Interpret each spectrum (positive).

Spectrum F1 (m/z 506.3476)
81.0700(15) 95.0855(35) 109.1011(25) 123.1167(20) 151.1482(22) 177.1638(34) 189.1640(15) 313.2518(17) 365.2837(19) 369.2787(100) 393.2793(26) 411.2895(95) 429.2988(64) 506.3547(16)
The ion is C29H48NO6+. Observed at 6.9 min.
Peak formulas, by exact mass: 429.2988 C27H41O4+ loss of C2H7NO2 | 411.2895 C27H39O3+ loss of C2H9NO3 | 393.2793 C27H37O2+ | 369.2787 C25H37O2+ | 365.2837 C26H37O+ | 313.2518 C22H33O+ | 189.1640 C14H21+ | 177.1638 C13H21+ | 151.1482 C11H19+ | 109.1011 C8H13+ | 95.0855 C7H11+ | 81.0700 C6H9+

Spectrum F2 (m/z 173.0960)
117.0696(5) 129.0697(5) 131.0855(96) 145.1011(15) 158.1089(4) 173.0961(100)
The ion is C12H13O+. Observed at 6.9 min.
Peak formulas, by exact mass: 173.0961 C12H13O+ precursor | 145.1011 C11H13+ loss of CO | 131.0855 C10H11+ loss of C2H2O | 129.0697 C10H9+ loss of C2H4O | 117.0696 C9H9+ loss of C3H4O

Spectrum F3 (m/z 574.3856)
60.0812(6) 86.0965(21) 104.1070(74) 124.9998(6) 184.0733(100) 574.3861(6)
Lipid: LPC 22:3 (C30H56NO7P, [M+H]+). Observed at 6.9 min.
Peak formulas, by exact mass: 574.3861 C30H57NO7P+ precursor | 184.0733 C5H15NO4P+ | 124.9998 C2H6O4P+ | 104.1070 C5H14NO+ | 86.0965 C5H12N+ | 60.0812 C3H10N+

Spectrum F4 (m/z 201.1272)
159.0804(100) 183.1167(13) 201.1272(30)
The ion is C14H17O+. Observed at 6.9 min.
Peak formulas, by exact mass: 201.1272 C14H17O+ precursor | 183.1167 C14H15+ loss of H2O | 159.0804 C11H11O+ loss of C3H6

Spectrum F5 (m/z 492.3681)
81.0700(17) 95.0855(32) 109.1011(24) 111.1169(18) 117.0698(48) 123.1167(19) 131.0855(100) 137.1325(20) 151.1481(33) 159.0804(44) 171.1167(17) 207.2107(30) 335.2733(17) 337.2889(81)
Likely formula C29H46O5 ([M+NH4]+, ion C29H50NO5+). Observed at 6.9 min.
Peak formulas, by exact mass: 207.2107 C15H27+ | 171.1167 C13H15+ | 159.0804 C11H11O+ | 151.1481 C11H19+ | 137.1325 C10H17+ | 131.0855 C10H11+ | 117.0698 C9H9+ | 111.1169 C8H15+ | 109.1011 C8H13+ | 95.0855 C7H11+ | 81.0700 C6H9+

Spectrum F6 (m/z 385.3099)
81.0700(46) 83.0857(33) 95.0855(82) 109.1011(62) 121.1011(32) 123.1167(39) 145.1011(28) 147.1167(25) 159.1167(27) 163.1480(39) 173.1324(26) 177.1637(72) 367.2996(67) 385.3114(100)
The ion is C26H41O2+. Observed at 6.9 min.
Peak formulas, by exact mass: 385.3114 C26H41O2+ precursor | 367.2996 C26H39O+ loss of H2O | 177.1637 C13H21+ | 173.1324 C13H17+ | 163.1480 C12H19+ | 159.1167 C12H15+ | 147.1167 C11H15+ | 145.1011 C11H13+ | 109.1011 C8H13+ | 95.0855 C7H11+ | 83.0857 C6H11+ | 81.0700 C6H9+

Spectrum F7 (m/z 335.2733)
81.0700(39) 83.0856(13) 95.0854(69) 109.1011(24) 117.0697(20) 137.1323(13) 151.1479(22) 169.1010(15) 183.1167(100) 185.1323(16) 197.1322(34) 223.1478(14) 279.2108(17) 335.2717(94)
Tentative composition C25H35+. Observed at 6.9 min.
Peak formulas, by exact mass: 335.2717 C25H35+ precursor | 279.2108 C21H27+ loss of C4H8 | 223.1478 C17H19+ | 197.1322 C15H17+ | 185.1323 C14H17+ | 183.1167 C14H15+ | 169.1010 C13H13+ | 151.1479 C11H19+ | 137.1323 C10H17+ | 117.0697 C9H9+ | 109.1011 C8H13+ | 95.0854 C7H11+ | 83.0856 C6H11+ | 81.0700 C6H9+

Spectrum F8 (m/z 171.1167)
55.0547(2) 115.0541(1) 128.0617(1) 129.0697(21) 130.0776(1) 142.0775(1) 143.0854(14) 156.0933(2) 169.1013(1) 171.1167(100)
The ion is C13H15+. Observed at 6.9 min.
Peak formulas, by exact mass: 171.1167 C13H15+ precursor | 143.0854 C11H11+ loss of C2H4 | 129.0697 C10H9+ loss of C3H6 | 115.0541 C9H7+ loss of C4H8 | 55.0547 C4H7+

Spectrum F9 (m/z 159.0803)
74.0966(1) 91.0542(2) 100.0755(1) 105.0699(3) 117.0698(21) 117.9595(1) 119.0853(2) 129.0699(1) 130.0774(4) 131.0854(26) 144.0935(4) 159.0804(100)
The ion is C11H11O+. Observed at 6.9 min.
Peak formulas, by exact mass: 159.0804 C11H11O+ precursor | 131.0854 C10H11+ loss of CO | 130.0774 C10H10+• | 129.0699 C10H9+ loss of CH2O | 117.0698 C9H9+ loss of C2H2O | 105.0699 C8H9+ loss of C3H2O | 91.0542 C7H7+ loss of C4H4O

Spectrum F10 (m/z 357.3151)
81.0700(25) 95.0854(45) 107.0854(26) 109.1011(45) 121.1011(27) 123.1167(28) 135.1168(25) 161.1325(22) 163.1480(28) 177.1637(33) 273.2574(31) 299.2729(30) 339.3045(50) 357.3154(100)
The ion is C25H41O+. Observed at 6.9 min.
Peak formulas, by exact mass: 357.3154 C25H41O+ precursor | 339.3045 C25H39+ loss of H2O | 299.2729 C22H35+ loss of C3H6O | 273.2574 C20H33+ loss of C5H8O | 177.1637 C13H21+ | 163.1480 C12H19+ | 161.1325 C12H17+ | 109.1011 C8H13+ | 107.0854 C8H11+ | 95.0854 C7H11+ | 81.0700 C6H9+

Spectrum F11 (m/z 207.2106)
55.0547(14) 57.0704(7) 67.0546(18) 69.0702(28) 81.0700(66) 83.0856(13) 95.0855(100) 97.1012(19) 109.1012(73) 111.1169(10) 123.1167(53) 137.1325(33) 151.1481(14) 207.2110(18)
The ion is C15H27+. Observed at 6.9 min.
Peak formulas, by exact mass: 207.2110 C15H27+ precursor | 151.1481 C11H19+ loss of C4H8 | 137.1325 C10H17+ loss of C5H10 | 111.1169 C8H15+ loss of C7H12 | 109.1012 C8H13+ loss of C7H14 | 97.1012 C7H13+ | 95.0855 C7H11+ | 83.0856 C6H11+ | 81.0700 C6H9+ | 69.0702 C5H9+ | 67.0546 C5H7+ | 57.0704 C4H9+ | 55.0547 C4H7+

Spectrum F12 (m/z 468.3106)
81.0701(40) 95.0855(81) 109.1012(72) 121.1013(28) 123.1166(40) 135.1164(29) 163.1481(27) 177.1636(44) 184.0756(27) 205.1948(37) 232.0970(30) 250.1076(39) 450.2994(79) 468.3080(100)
Formula only (level 4): ion C29H42NO4+; adduct uncertain. Observed at 6.9 min.
Peak formulas, by exact mass: 468.3080 C29H42NO4+ precursor | 450.2994 C29H40NO3+ loss of H2O | 250.1076 C13H16NO4+ | 232.0970 C13H14NO3+ | 205.1948 C15H25+ | 184.0756 C12H10NO+ | 177.1636 C13H21+ | 163.1481 C12H19+ | 109.1012 C8H13+ | 95.0855 C7H11+ | 81.0701 C6H9+

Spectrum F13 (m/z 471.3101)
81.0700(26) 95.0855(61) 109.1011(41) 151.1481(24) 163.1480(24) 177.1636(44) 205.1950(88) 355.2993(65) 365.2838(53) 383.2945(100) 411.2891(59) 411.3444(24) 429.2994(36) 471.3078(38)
Tentative composition C29H43O5+. Observed at 7.0 min.
Peak formulas, by exact mass: 471.3078 C29H43O5+ precursor | 429.2994 C27H41O4+ loss of C2H2O | 411.2891 C27H39O3+ loss of C2H4O2 | 383.2945 C26H39O2+ loss of C3H4O3 | 365.2838 C26H37O+ | 355.2993 C25H39O+ | 205.1950 C15H25+ | 177.1636 C13H21+ | 163.1480 C12H19+ | 151.1481 C11H19+ | 109.1011 C8H13+ | 95.0855 C7H11+ | 81.0700 C6H9+

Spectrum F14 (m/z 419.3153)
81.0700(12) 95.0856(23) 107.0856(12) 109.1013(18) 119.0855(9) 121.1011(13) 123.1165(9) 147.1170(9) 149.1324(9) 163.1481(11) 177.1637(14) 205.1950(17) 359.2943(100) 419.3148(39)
The ion is C26H43O4+. Observed at 7.0 min.
Peak formulas, by exact mass: 419.3148 C26H43O4+ precursor | 359.2943 C24H39O2+ loss of C2H4O2 | 205.1950 C15H25+ | 177.1637 C13H21+ | 163.1481 C12H19+ | 149.1324 C11H17+ | 147.1170 C11H15+ | 119.0855 C9H11+ | 109.1013 C8H13+ | 107.0856 C8H11+ | 95.0856 C7H11+ | 81.0700 C6H9+

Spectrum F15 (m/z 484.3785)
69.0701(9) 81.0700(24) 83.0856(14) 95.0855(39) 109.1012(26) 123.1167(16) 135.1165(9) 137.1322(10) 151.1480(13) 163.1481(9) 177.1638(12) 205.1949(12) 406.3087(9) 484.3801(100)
The ion is C31H50NO3+. Observed at 7.0 min.
Peak formulas, by exact mass: 484.3801 C31H50NO3+ precursor | 205.1949 C15H25+ | 177.1638 C13H21+ | 163.1481 C12H19+ | 151.1480 C11H19+ | 137.1322 C10H17+ | 109.1012 C8H13+ | 95.0855 C7H11+ | 83.0856 C6H11+ | 81.0700 C6H9+ | 69.0701 C5H9+

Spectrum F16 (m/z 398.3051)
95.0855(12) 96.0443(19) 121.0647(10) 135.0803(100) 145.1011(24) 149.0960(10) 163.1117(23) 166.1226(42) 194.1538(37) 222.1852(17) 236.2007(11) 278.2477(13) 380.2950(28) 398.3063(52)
The ion is C26H40NO2+. Observed at 7.0 min.
Peak formulas, by exact mass: 398.3063 C26H40NO2+ precursor | 380.2950 C26H38NO+ loss of H2O | 278.2477 C18H32NO+ | 236.2007 C15H26NO+ | 222.1852 C14H24NO+ | 194.1538 C12H20NO+ | 166.1226 C10H16NO+ | 163.1117 C11H15O+ | 149.0960 C10H13O+ | 145.1011 C11H13+ | 135.0803 C9H11O+ | 121.0647 C8H9O+ | 96.0443 C5H6NO+ | 95.0855 C7H11+

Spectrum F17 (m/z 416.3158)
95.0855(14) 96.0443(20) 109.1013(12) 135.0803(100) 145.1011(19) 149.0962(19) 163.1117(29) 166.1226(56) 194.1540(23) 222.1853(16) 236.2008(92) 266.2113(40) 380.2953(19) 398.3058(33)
The ion is C26H42NO3+. Observed at 7.0 min.
Peak formulas, by exact mass: 398.3058 C26H40NO2+ loss of H2O | 380.2953 C26H38NO+ loss of 2 H2O | 266.2113 C16H28NO2+ | 236.2008 C15H26NO+ | 222.1853 C14H24NO+ | 194.1540 C12H20NO+ | 166.1226 C10H16NO+ | 163.1117 C11H15O+ | 149.0962 C10H13O+ | 145.1011 C11H13+ | 135.0803 C9H11O+ | 109.1013 C8H13+ | 96.0443 C5H6NO+ | 95.0855 C7H11+

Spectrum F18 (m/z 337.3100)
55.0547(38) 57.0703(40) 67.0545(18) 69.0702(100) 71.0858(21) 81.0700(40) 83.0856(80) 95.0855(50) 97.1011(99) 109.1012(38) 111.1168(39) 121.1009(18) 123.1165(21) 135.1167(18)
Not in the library, but it fragments like FA 22:1 offset by -2.0157 = -H2. Formula C22H40O2, [M+H]+. Suggests two fewer hydrogens (one more ring or double bond). The formula is firmer than the structure. Observed at 7.0 min.
Peak formulas, by exact mass: 111.1168 C8H15+ | 109.1012 C8H13+ | 97.1011 C7H13+ | 95.0855 C7H11+ | 83.0856 C6H11+ | 81.0700 C6H9+ | 71.0858 C5H11+ | 69.0702 C5H9+ | 67.0545 C5H7+ | 57.0703 C4H9+ | 55.0547 C4H7+

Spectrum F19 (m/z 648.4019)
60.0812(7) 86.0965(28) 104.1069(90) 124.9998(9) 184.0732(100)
Lipid: PC O-28:8 (C36H58NO7P, [M+H]+). Observed at 7.0 min.
Peak formulas, by exact mass: 184.0732 C5H15NO4P+ | 124.9998 C2H6O4P+ | 104.1069 C5H14NO+ | 86.0965 C5H12N+ | 60.0812 C3H10N+

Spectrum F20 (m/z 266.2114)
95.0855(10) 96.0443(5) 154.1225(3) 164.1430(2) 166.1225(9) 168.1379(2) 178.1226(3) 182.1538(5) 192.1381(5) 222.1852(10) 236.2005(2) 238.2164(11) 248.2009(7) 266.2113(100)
The ion is C16H28NO2+. Observed at 7.1 min.
Peak formulas, by exact mass: 266.2113 C16H28NO2+ precursor | 248.2009 C16H26NO+ loss of H2O | 238.2164 C15H28NO+ loss of CO | 236.2005 C15H26NO+ loss of CH2O | 222.1852 C14H24NO+ loss of C2H4O | 192.1381 C12H18NO+ loss of C4H10O | 182.1538 C11H20NO+ loss of C5H8O | 178.1226 C11H16NO+ loss of C5H12O | 168.1379 C10H18NO+ loss of C6H10O | 166.1225 C10H16NO+ | 164.1430 C11H18N+ | 154.1225 C9H16NO+ | 96.0443 C5H6NO+ | 95.0855 C7H11+

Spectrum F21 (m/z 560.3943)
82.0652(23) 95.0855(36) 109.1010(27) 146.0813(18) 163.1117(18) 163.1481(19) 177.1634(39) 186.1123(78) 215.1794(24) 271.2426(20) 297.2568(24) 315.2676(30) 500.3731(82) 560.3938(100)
Tentative composition C33H54NO6+. Observed at 7.1 min.
Peak formulas, by exact mass: 560.3938 C33H54NO6+ precursor | 500.3731 C31H50NO4+ loss of C2H4O2 | 315.2676 C22H35O+ | 297.2568 C22H33+ | 271.2426 C20H31+ | 215.1794 C16H23+ | 186.1123 C9H16NO3+ | 177.1634 C13H21+ | 163.1481 C12H19+ | 163.1117 C11H15O+ | 146.0813 C6H12NO3+ | 109.1010 C8H13+ | 95.0855 C7H11+ | 82.0652 C5H8N+

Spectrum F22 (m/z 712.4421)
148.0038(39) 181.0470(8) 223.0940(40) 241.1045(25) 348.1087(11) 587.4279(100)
Unknown. Observed at 7.1 min.

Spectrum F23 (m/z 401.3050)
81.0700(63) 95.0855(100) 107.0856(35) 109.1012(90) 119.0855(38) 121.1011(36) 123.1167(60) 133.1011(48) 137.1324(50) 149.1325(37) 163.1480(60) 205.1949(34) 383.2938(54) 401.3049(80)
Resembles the [M+H]+ spectrum of Alpha-Boswellic acid (CC1(C)CCC2(C)CCC3(C)C(=CCC4C5(C)CCC(O)C(C)(C(=O)O)C5CCC43C)C2C1, m/z 457.3676); the precursor differs by -C4H8. That gives C26H40O3 ([M+H]+). The formula is firmer than the structure. Observed at 7.1 min.
Peak formulas, by exact mass: 401.3049 C26H41O3+ precursor | 383.2938 C26H39O2+ loss of H2O | 205.1949 C15H25+ | 163.1480 C12H19+ | 149.1325 C11H17+ | 137.1324 C10H17+ | 119.0855 C9H11+ | 109.1012 C8H13+ | 107.0856 C8H11+ | 95.0855 C7H11+ | 81.0700 C6H9+

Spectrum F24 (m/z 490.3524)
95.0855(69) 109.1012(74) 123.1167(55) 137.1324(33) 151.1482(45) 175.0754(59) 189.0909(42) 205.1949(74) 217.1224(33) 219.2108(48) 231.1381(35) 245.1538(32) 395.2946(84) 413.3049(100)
The ion is C29H48NO5+. Likely class: Prenol lipids. Observed at 7.1 min.
Peak formulas, by exact mass: 413.3049 C27H41O3+ loss of C2H7NO2 | 395.2946 C27H39O2+ loss of C2H9NO3 | 245.1538 C16H21O2+ | 231.1381 C15H19O2+ | 219.2108 C16H27+ | 217.1224 C14H17O2+ | 205.1949 C15H25+ | 189.0909 C12H13O2+ | 175.0754 C11H11O2+ | 151.1482 C11H19+ | 137.1324 C10H17+ | 109.1012 C8H13+ | 95.0855 C7H11+

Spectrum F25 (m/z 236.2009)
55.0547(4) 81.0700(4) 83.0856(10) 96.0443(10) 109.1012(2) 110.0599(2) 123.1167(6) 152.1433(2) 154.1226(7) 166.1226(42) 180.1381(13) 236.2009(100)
The ion is C15H26NO+. Observed at 7.1 min.
Peak formulas, by exact mass: 236.2009 C15H26NO+ precursor | 180.1381 C11H18NO+ loss of C4H8 | 166.1226 C10H16NO+ loss of C5H10 | 154.1226 C9H16NO+ loss of C6H10 | 152.1433 C10H18N+ loss of C5H8O | 110.0599 C6H8NO+ | 109.1012 C8H13+ | 96.0443 C5H6NO+ | 83.0856 C6H11+ | 81.0700 C6H9+ | 55.0547 C4H7+

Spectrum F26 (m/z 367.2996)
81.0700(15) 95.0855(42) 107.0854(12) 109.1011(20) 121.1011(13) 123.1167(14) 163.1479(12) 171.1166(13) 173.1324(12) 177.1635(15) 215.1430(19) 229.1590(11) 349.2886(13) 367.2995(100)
The ion is C26H39O+. Observed at 7.1 min.
Peak formulas, by exact mass: 367.2995 C26H39O+ precursor | 349.2886 C26H37+ loss of H2O | 229.1590 C16H21O+ | 215.1430 C15H19O+ | 177.1635 C13H21+ | 173.1324 C13H17+ | 171.1166 C13H15+ | 163.1479 C12H19+ | 109.1011 C8H13+ | 107.0854 C8H11+ | 95.0855 C7H11+ | 81.0700 C6H9+

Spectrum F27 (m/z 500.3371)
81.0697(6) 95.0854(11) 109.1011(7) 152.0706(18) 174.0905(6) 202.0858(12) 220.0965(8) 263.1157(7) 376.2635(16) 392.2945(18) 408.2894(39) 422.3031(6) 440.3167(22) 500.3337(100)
Unknown. Observed at 7.1 min.

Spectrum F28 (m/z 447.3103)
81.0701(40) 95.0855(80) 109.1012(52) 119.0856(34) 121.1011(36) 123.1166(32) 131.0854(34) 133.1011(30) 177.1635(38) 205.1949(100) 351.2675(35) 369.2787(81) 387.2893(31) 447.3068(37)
The ion is C27H43O5+. Observed at 7.1 min.
Peak formulas, by exact mass: 447.3068 C27H43O5+ precursor | 387.2893 C25H39O3+ loss of C2H4O2 | 369.2787 C25H37O2+ loss of C2H6O3 | 351.2675 C25H35O+ loss of C2H8O4 | 205.1949 C15H25+ | 177.1635 C13H21+ | 131.0854 C10H11+ | 119.0856 C9H11+ | 109.1012 C8H13+ | 95.0855 C7H11+ | 81.0701 C6H9+

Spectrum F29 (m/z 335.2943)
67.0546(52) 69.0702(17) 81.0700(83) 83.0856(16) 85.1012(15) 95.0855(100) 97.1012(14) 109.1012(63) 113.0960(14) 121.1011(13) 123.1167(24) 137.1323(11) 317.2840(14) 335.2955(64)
The ion is C22H39O2+. Observed at 7.2 min.
Peak formulas, by exact mass: 335.2955 C22H39O2+ precursor | 317.2840 C22H37O+ loss of H2O | 137.1323 C10H17+ | 113.0960 C7H13O+ | 109.1012 C8H13+ | 97.1012 C7H13+ | 95.0855 C7H11+ | 85.1012 C6H13+ | 83.0856 C6H11+ | 81.0700 C6H9+ | 69.0702 C5H9+ | 67.0546 C5H7+

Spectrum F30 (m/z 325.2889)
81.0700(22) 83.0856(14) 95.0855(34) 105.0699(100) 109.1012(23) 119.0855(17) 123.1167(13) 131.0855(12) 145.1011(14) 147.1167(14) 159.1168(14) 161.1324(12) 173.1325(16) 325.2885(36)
The ion is C24H37+. Observed at 7.2 min.
Peak formulas, by exact mass: 325.2885 C24H37+ precursor | 173.1325 C13H17+ | 161.1324 C12H17+ | 159.1168 C12H15+ | 147.1167 C11H15+ | 145.1011 C11H13+ | 131.0855 C10H11+ | 119.0855 C9H11+ | 109.1012 C8H13+ | 105.0699 C8H9+ | 95.0855 C7H11+ | 83.0856 C6H11+ | 81.0700 C6H9+

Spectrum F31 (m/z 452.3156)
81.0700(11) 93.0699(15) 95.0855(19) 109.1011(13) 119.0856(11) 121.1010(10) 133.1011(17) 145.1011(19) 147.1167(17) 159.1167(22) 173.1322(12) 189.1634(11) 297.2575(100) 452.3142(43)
The ion is C29H42NO3+. Observed at 7.2 min.
Peak formulas, by exact mass: 452.3142 C29H42NO3+ precursor | 297.2575 C22H33+ | 189.1634 C14H21+ | 173.1322 C13H17+ | 159.1167 C12H15+ | 147.1167 C11H15+ | 145.1011 C11H13+ | 119.0856 C9H11+ | 109.1011 C8H13+ | 95.0855 C7H11+ | 93.0699 C7H9+ | 81.0700 C6H9+

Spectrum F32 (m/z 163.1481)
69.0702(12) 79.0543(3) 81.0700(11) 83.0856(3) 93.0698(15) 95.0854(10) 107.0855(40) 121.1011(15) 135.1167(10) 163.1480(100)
The ion is C12H19+. Observed at 7.2 min.
Peak formulas, by exact mass: 163.1480 C12H19+ precursor | 107.0855 C8H11+ loss of C4H8 | 95.0854 C7H11+ loss of C5H8 | 93.0698 C7H9+ loss of C5H10 | 83.0856 C6H11+ loss of C6H8 | 81.0700 C6H9+ loss of C6H10 | 79.0543 C6H7+ loss of C6H12 | 69.0702 C5H9+ loss of C7H10

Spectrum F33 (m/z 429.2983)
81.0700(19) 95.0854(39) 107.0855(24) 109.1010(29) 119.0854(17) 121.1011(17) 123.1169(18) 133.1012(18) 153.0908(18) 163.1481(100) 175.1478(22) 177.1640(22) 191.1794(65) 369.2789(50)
Level 3: related to the [M+H-H2O]+ ion of 3-O-acetyl-11-hydroxy-beta-boswellic acid, CC(=O)OC1CCC2(C)C(CCC3(C)C2C(O)C=C2C4C(C)C(C)CCC4(C)CCC23C)C1(C)C(=O)O, with -C5H8 (-68.0626 Da). That gives C27H41O4+. The formula is firmer than the structure. Observed at 7.2 min.
Peak formulas, by exact mass: 369.2789 C25H37O2+ loss of C2H4O2 | 191.1794 C14H23+ | 177.1640 C13H21+ | 175.1478 C13H19+ | 163.1481 C12H19+ | 153.0908 C9H13O2+ | 119.0854 C9H11+ | 109.1010 C8H13+ | 107.0855 C8H11+ | 95.0854 C7H11+ | 81.0700 C6H9+

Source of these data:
Source given for the study: environmental samples
Instrument: Q Exactive
Study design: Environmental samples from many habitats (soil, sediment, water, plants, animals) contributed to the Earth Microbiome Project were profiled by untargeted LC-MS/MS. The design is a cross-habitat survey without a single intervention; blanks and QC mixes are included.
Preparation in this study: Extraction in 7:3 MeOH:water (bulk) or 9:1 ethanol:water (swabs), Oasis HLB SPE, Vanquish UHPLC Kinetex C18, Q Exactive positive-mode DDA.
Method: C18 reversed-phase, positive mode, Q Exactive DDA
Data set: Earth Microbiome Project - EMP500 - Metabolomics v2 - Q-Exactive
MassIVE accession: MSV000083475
